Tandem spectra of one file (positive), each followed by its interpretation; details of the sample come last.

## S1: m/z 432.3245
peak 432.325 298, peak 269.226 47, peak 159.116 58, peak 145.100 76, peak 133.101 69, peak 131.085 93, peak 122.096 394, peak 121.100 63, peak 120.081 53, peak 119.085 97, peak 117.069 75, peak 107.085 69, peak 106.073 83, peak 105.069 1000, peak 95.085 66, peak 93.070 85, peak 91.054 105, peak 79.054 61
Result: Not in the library, but it fragments like FA 22:6 amide of dopamine offset by -31.9898 = -O2. That gives C30H41NO ([M+H]+). Probably two oxygens fewer; the site is not known. The scaffold is a hypothesis. Observed at 15.3 min.
Assigned peaks: 79.054 C6H7+; 91.054 C7H7+; 93.070 C7H9+; 95.085 C7H11+; 105.069 C8H9+; 107.085 C8H11+; 117.069 C9H9+; 119.085 C9H11+; 120.081 C8H10N+; 121.100 C9H13+; 122.096 C8H12N+; 131.085 C10H11+; 133.101 C10H13+; 145.100 C11H13+; 159.116 C12H15+; 269.226 C20H29+; 432.325 C30H42NO+ (precursor)

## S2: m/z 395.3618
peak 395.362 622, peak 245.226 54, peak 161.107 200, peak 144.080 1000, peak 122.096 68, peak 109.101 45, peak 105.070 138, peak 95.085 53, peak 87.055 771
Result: Precursor ion composition C24H47N2O2+; no structure assigned. Observed at 15.3 min.
Assigned peaks: 87.055 C3H7N2O+; 95.085 C7H11+; 105.070 C8H9+; 109.101 C8H13+; 122.096 C8H12N+; 144.080 C10H10N+; 161.107 C10H13N2+; 395.362 C24H47N2O2+ (precursor)

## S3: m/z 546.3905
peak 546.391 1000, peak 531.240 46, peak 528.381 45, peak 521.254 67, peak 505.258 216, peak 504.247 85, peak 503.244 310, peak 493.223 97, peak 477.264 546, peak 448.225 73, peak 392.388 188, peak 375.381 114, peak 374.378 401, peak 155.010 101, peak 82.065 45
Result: Not annotated. Observed at 15.4 min.

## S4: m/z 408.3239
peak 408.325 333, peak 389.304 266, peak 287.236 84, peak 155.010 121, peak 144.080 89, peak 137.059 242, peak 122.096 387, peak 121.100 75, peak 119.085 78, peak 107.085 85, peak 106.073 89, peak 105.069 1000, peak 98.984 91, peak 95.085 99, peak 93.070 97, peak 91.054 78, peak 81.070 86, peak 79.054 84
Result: C28H42NO+; most likely C28H41NO as [M+H]+. No structure assigned. Likely class: Fatty Acyls. (p = 0.92). Observed at 15.5 min.
Assigned peaks: 79.054 C6H7+; 81.070 C6H9+; 91.054 C7H7+; 93.070 C7H9+; 95.085 C7H11+; 105.069 C8H9+; 107.085 C8H11+; 119.085 C9H11+; 121.100 C9H13+; 122.096 C8H12N+; 144.080 C10H10N+; 287.236 C20H31O+; 408.325 C28H42NO+ (precursor)

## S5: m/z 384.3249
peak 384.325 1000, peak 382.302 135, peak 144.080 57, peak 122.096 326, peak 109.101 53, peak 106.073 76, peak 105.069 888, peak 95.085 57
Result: C26H42NO+; most likely C26H41NO as [M+H]+. No structure assigned. Likely class: Fatty Acyls. (p = 0.72). Observed at 15.5 min.
Assigned peaks: 95.085 C7H11+; 105.069 C8H9+; 109.101 C8H13+; 122.096 C8H12N+; 144.080 C10H10N+; 384.325 C26H42NO+ (precursor)

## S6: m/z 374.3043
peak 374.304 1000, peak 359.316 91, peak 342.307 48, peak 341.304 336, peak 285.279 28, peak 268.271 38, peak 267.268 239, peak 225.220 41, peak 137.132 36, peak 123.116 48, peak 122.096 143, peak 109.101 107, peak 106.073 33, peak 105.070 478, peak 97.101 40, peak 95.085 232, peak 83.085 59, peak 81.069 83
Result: C24H40NO2+; most likely C24H39NO2 as [M+H]+. No structure assigned. Likely class: Fatty Acyls. (p = 0.95). Observed at 15.6 min.
Assigned peaks: 81.069 C6H9+; 83.085 C6H11+; 95.085 C7H11+; 97.101 C7H13+; 105.070 C8H9+; 109.101 C8H13+; 122.096 C8H12N+; 123.116 C9H15+; 137.132 C10H17+; 225.220 C15H29O+; 267.268 C18H35O+; 285.279 C18H37O2+; 374.304 C24H40NO2+ (precursor)
Ranked candidates for C24H39NO2 [M+H]+: CCCCCCCCCCCCCCC(=O)C(=O)NCCc1ccccc1 (in silico) 15%; 7-oxo-N-(2-phenylethyl)hexadecanamide, CCCCCCCCCC(=O)CCCCCC(=O)NCCc1ccccc1 4%; 9-oxo-N-(2-phenylethyl)hexadecanamide, CCCCCCCC(=O)CCCCCCCC(=O)NCCc1ccccc1 4%; something else 77%

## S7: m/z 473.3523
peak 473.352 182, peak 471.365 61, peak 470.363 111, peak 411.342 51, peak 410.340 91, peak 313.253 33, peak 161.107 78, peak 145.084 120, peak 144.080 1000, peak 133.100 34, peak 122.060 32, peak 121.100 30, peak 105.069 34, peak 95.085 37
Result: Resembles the [M+H]+ spectrum of FA 22:6 amide of tryptamine (m/z 471.3370); the precursor differs by +H2. Ion C32H45N2O+, neutral C32H44N2O. Suggests two more hydrogens (a reduced form). The link is tentative. Observed at 15.6 min.
Assigned peaks: 95.085 C7H11+; 105.069 C8H9+; 121.100 C9H13+; 133.100 C10H13+; 144.080 C10H10N+; 161.107 C10H13N2+; 473.352 C32H45N2O+ (precursor)

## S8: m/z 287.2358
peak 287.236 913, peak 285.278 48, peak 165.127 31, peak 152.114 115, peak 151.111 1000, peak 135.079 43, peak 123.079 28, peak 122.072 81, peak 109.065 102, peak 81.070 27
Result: Ion formula C20H31O+; adduct and structure open. (p = 0.98). Observed at 15.6 min.
Assigned peaks: 109.065 C7H9O+; 135.079 C9H11O+; 151.111 C10H15O+; 287.236 C20H31O+ (precursor)

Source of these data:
Sample origin: Callyspongia (sponge)
Study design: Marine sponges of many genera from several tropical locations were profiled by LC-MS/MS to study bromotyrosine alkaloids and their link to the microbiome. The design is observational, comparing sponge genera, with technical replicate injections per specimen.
Setting: Solomon Islands
Extract: dichloromethane-methanol (1:1)
Method: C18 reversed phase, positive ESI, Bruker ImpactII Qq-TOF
Material: frozen sponge tissue
Data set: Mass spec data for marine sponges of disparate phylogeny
